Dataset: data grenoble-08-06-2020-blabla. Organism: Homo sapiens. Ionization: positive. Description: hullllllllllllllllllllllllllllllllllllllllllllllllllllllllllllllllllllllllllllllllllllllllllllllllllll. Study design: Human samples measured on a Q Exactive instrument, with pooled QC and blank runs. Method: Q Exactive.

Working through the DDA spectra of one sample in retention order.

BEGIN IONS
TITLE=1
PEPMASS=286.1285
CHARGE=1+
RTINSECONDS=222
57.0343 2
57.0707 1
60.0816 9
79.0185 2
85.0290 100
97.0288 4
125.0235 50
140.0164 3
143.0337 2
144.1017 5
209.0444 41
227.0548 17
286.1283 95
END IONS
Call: Ion formula C13H20NO6+; adduct and structure open. (p = 0.99).
Assigned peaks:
  286.1283 C13H20NO6+ precursor
  227.0548 C10H11O6+
  209.0444 C10H9O5+
  144.1017 C7H14NO2+
  125.0235 C6H5O3+
  85.0290 C4H5O2+
  60.0816 C3H10N+

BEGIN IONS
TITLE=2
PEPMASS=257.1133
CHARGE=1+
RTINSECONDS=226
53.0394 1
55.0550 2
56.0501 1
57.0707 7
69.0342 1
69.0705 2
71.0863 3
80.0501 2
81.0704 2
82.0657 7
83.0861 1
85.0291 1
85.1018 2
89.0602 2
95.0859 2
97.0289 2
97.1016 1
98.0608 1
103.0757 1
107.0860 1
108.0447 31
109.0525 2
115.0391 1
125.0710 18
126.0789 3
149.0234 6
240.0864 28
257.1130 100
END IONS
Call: C11H17N2O5+; most likely C11H16N2O5 as [M+H]+. No structure assigned. (p = 0.79).
Assigned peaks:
  257.1130 C11H17N2O5+ precursor
  240.0864 C11H14NO5+
  149.0234 C8H5O3+
  125.0710 C6H9N2O+
  108.0447 C6H6NO+
  103.0757 C5H11O2+
  97.0289 C5H5O2+
  95.0859 C7H11+
  89.0602 C4H9O2+
  85.1018 C6H13+
  83.0861 C6H11+
  82.0657 C5H8N+
  81.0704 C6H9+
  80.0501 C5H6N+
  71.0863 C5H11+
  69.0705 C5H9+
  69.0342 C4H5O+
  57.0707 C4H9+
  55.0550 C4H7+
Candidates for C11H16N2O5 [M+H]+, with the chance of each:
  1-(beta-Ribofuranosyl)-1,4-dihydronicotinamide, NC(=O)C1=CN(C2OC(CO)C(O)C2O)C=CC1: 0.49
  O=C(NC1OC(CO)C(O)C1O)C1=CN=CCC1: 0.04
  NC(=O)C1=CN(C2(O)COC(CO)C2O)C=CC1: 0.03
  other: 0.44

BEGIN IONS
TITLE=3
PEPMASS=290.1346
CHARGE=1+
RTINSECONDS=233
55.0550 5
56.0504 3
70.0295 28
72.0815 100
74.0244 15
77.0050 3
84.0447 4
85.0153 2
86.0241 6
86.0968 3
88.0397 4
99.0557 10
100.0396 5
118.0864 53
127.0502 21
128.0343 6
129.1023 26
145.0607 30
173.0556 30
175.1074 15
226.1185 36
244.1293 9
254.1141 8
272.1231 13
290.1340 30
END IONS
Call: C11H20N3O6+; most likely C11H19N3O6 as [M+H]+. No structure assigned. (p = 0.99).
Assigned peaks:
  290.1340 C11H20N3O6+ precursor
  254.1141 C11H16N3O4+
  244.1293 C10H18N3O4+
  226.1185 C10H16N3O3+
  175.1074 C7H15N2O3+
  173.0556 C6H9N2O4+
  145.0607 C5H9N2O3+
  129.1023 C6H13N2O+
  128.0343 C5H6NO3+
  127.0502 C5H7N2O2+
  118.0864 C5H12NO2+
  100.0396 C4H6NO2+
  99.0557 C4H7N2O+
  88.0397 C3H6NO2+
  86.0241 C3H4NO2+
  74.0244 C2H4NO2+
  72.0815 C4H10N+
  70.0295 C3H4NO+
  55.0550 C4H7+
Candidates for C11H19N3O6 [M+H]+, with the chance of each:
  Asp-Gly-Val, CC(C)C(NC(=O)CNC(=O)C(N)CC(=O)O)C(=O)O: 0.14
  CC(C)C(NC(=O)CNC(=O)CC(N)C(=O)O)C(=O)O (in silico): 0.04
  other: 0.82

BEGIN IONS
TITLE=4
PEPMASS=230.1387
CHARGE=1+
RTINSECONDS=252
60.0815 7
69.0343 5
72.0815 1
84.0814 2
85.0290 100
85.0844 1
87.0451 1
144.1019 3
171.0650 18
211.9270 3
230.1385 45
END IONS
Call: Level 3: CAR 4:1 | C11H19NO4 | [M+H]+.
Assigned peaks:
  230.1385 C11H20NO4+ precursor
  171.0650 C8H11O4+
  85.0290 C4H5O2+
  69.0343 C4H5O+
  60.0815 C3H10N+

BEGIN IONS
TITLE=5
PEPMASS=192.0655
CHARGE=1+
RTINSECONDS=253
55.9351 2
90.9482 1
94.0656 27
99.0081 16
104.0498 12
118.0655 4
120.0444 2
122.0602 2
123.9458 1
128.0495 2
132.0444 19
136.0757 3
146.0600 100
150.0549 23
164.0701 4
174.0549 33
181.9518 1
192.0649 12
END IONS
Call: Ion formula C10H10NO3+; adduct and structure open. (p = 1.00).
Assigned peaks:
  192.0649 C10H10NO3+ precursor
  174.0549 C10H8NO2+
  164.0701 C9H10NO2+
  150.0549 C8H8NO2+
  146.0600 C9H8NO+
  132.0444 C8H6NO+
  104.0498 C7H6N+
  99.0081 C4H3O3+
  94.0656 C6H8N+

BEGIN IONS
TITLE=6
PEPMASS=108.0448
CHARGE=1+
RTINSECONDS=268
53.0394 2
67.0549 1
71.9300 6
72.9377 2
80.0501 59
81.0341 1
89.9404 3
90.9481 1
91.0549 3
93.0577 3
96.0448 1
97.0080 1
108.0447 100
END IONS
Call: Ion formula C6H6NO+; adduct and structure open. (p = 1.00).
Assigned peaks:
  108.0447 C6H6NO+ precursor
  80.0501 C5H6N+
  53.0394 C4H5+

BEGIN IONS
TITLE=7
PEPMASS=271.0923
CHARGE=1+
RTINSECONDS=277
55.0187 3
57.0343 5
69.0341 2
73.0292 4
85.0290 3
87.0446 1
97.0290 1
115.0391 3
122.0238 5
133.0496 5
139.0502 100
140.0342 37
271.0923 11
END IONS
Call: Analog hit: 5-Methyluridine | Cc1cn(C2OC(CO)C(O)C2O)c(=O)[nH]c1=O | [M+H]+ | delta +12.0000 | +C. Likely C11H14N2O6, observed as [M+H]+. Treat the relationship as a lead only.
Assigned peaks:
  271.0923 C11H15N2O6+ precursor
  139.0502 C6H7N2O2+
  133.0496 C5H9O4+
  122.0238 C6H4NO2+
  115.0391 C5H7O3+
  97.0290 C5H5O2+
  85.0290 C4H5O2+
  73.0292 C3H5O2+
  69.0341 C4H5O+
  57.0343 C3H5O+
  55.0187 C3H3O+

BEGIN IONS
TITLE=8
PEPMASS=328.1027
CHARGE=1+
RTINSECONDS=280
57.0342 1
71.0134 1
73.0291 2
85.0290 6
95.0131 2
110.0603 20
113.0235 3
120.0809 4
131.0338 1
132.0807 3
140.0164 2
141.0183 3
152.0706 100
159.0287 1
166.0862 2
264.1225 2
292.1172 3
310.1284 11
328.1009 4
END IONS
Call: [M+H]+, C14H17NO8, CC(O)=Nc1ccc(OC2OC(C(=O)O)C(O)C(O)C2O)cc1, Acetaminophen glucuronide [level 2] Regioisomers cannot be ruled out by MS2. (Organic oxygen compounds / Organooxygen compounds).
Assigned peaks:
  328.1009 C14H18NO8+ precursor
  159.0287 C6H7O5+
  152.0706 C8H10NO2+
  141.0183 C6H5O4+
  131.0338 C5H7O4+
  113.0235 C5H5O3+
  110.0603 C6H8NO+
  95.0131 C5H3O2+
  85.0290 C4H5O2+
  73.0291 C3H5O2+
  71.0134 C3H3O2+

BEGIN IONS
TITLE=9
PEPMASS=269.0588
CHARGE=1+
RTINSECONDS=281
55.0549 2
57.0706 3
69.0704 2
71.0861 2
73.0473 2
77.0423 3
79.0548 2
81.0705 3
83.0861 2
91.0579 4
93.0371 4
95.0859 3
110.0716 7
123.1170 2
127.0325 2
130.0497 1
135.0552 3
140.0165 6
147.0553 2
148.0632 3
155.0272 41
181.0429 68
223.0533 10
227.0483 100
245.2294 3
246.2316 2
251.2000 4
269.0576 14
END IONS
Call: C11H13N2O4S+; most likely C11H12N2O4S as [M+H]+. No structure assigned. (p = 0.93).
Assigned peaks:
  269.0576 C11H13N2O4S+ precursor
  227.0483 C9H11N2O3S+
  223.0533 C10H11N2O2S+
  181.0429 C8H9N2OS+
  155.0272 C6H7N2OS+
  140.0165 C6H6NOS+

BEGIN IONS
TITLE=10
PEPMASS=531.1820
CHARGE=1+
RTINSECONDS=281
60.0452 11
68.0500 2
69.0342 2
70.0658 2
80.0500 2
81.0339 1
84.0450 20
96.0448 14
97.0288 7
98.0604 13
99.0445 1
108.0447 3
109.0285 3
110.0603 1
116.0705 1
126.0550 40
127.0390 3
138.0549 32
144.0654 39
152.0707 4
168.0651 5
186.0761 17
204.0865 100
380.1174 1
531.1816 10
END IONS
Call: Ion formula C22H31N2O13+; adduct and structure open. Likely class: Organooxygen compounds. (p = 0.96).
Assigned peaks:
  531.1816 C22H31N2O13+ precursor
  204.0865 C8H14NO5+
  186.0761 C8H12NO4+
  168.0651 C8H10NO3+
  144.0654 C6H10NO3+
  138.0549 C7H8NO2+
  126.0550 C6H8NO2+
  98.0604 C5H8NO+
  97.0288 C5H5O2+
  96.0448 C5H6NO+
  84.0450 C4H6NO+
  60.0452 C2H6NO+

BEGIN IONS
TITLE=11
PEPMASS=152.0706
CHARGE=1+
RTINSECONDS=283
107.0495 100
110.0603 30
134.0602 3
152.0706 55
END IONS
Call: Ion formula C8H10NO2+; adduct and structure open. Possibly formed in the source. (p = 1.00).
Assigned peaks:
  152.0706 C8H10NO2+ precursor
  110.0603 C6H8NO+
  107.0495 C7H7O+

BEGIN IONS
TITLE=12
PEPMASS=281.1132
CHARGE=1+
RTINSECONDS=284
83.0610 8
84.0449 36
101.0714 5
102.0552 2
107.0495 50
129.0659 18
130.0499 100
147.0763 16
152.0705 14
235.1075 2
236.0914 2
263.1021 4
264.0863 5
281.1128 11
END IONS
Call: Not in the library, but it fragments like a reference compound (NC(=O)CCC(NC(=O)CCc1ccccc1)C(=O)O) offset by +1.9793 = +O -CH2. Formula C13H16N2O5, [M+H]+.
Assigned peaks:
  281.1128 C13H17N2O5+ precursor
  152.0705 C8H10NO2+
  147.0763 C5H11N2O3+
  130.0499 C5H8NO3+
  129.0659 C5H9N2O2+
  107.0495 C7H7O+
  102.0552 C4H8NO2+
  101.0714 C4H9N2O+
  84.0449 C4H6NO+
  83.0610 C4H7N2+

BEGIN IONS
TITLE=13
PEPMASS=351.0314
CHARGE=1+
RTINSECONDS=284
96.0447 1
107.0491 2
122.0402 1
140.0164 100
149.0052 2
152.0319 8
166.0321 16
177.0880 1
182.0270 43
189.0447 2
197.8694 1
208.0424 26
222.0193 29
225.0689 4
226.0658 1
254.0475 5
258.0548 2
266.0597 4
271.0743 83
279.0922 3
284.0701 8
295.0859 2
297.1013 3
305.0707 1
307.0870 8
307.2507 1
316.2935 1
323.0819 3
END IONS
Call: C11H15N2O7S2+; most likely C11H14N2O7S2 as [M+H]+. No structure assigned. Likely class: Carboxylic acids and derivatives. (p = 0.96).
Assigned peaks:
  225.0689 C10H13N2O2S+
  208.0424 C10H10NO2S+
  182.0270 C8H8NO2S+
  166.0321 C8H8NOS+
  140.0164 C6H6NOS+
Candidates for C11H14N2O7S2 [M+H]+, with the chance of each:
  CC(=O)Nc1ccc(OS(=O)(=O)O)c(SCC(N)C(=O)O)c1 (in silico): 0.20
  other: 0.80

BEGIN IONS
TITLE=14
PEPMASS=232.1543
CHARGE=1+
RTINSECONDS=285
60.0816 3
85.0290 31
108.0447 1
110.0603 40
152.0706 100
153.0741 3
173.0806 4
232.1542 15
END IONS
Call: Ion formula C11H22NO4+; adduct and structure open. Likely class: Fatty Acyls. (p = 1.00).
Assigned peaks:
  232.1542 C11H22NO4+ precursor
  173.0806 C8H13O4+
  152.0706 C8H10NO2+
  110.0603 C6H8NO+
  85.0290 C4H5O2+

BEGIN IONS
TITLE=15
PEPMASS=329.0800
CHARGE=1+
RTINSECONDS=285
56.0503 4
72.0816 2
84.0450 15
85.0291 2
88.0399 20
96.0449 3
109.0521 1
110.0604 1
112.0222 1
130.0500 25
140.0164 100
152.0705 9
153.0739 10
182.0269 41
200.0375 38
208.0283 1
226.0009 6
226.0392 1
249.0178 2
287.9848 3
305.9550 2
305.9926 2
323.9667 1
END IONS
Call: C13H17N2O6S+; most likely C13H16N2O6S as [M+H]+. No structure assigned. Likely class: Carboxylic acids and derivatives. (p = 0.98).
Assigned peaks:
  200.0375 C8H10NO3S+
  182.0269 C8H8NO2S+
  153.0739 C9H13S+
  152.0705 C8H10NO2+
  140.0164 C6H6NOS+
  130.0500 C5H8NO3+
  88.0399 C3H6NO2+
  84.0450 C4H6NO+
Candidates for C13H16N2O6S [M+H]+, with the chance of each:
  CC(=O)Nc1ccc(O)c(S(=O)CC(NC(C)=O)C(=O)O)c1 (in silico): 0.14
  other: 0.86

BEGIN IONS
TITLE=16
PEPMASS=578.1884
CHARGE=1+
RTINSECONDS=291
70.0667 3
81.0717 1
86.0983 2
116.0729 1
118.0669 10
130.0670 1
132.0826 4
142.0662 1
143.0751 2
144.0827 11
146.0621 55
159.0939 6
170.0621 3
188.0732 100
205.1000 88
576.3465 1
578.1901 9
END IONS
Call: Best formula C25H27F3N7O4P as [M+H]+; not identified further.
Assigned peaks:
  578.1901 C25H28F3N7O4P+ precursor
  205.1000 C9H18O3P+
  144.0827 C7H11FNO+
  132.0826 C6H11FNO+
  118.0669 C5H9FNO+

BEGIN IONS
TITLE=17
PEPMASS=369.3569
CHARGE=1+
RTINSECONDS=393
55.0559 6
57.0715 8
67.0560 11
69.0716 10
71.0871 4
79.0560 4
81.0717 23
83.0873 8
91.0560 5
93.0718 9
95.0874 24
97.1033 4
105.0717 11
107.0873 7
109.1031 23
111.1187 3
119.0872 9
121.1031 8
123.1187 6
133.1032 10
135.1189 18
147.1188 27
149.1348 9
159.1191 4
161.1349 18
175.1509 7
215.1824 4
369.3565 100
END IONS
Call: Unknown.

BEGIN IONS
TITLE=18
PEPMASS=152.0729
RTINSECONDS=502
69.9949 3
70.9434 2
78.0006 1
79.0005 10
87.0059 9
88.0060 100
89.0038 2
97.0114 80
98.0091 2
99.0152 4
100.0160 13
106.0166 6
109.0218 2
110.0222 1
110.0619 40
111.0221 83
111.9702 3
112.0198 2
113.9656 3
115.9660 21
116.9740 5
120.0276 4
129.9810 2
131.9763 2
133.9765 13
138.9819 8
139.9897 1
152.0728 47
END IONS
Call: No annotation.

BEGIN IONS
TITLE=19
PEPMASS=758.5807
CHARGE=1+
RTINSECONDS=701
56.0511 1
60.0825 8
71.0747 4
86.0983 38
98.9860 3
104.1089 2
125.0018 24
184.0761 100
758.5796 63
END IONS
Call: Unknown.

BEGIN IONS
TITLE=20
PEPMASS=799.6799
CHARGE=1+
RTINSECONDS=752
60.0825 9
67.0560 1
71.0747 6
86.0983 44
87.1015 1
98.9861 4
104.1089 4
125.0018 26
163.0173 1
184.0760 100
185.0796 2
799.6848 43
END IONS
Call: Unknown.

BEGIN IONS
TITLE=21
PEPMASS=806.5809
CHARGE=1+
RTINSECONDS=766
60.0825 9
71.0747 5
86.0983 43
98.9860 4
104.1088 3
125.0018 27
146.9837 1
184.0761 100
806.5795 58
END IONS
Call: Unassigned.

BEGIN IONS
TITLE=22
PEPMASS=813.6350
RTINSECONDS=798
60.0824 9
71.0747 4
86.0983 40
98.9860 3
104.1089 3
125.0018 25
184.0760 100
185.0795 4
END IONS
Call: Unknown.

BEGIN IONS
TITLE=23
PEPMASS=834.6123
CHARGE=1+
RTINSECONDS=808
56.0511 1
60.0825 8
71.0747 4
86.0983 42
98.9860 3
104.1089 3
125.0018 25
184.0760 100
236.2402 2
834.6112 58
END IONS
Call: Ion formula C47H90KNO6P+; adduct and structure open. This ion alone may not settle the call. (p = 0.97).
Assigned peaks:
  834.6112 C47H90KNO6P+ precursor
  184.0760 C12H10NO+
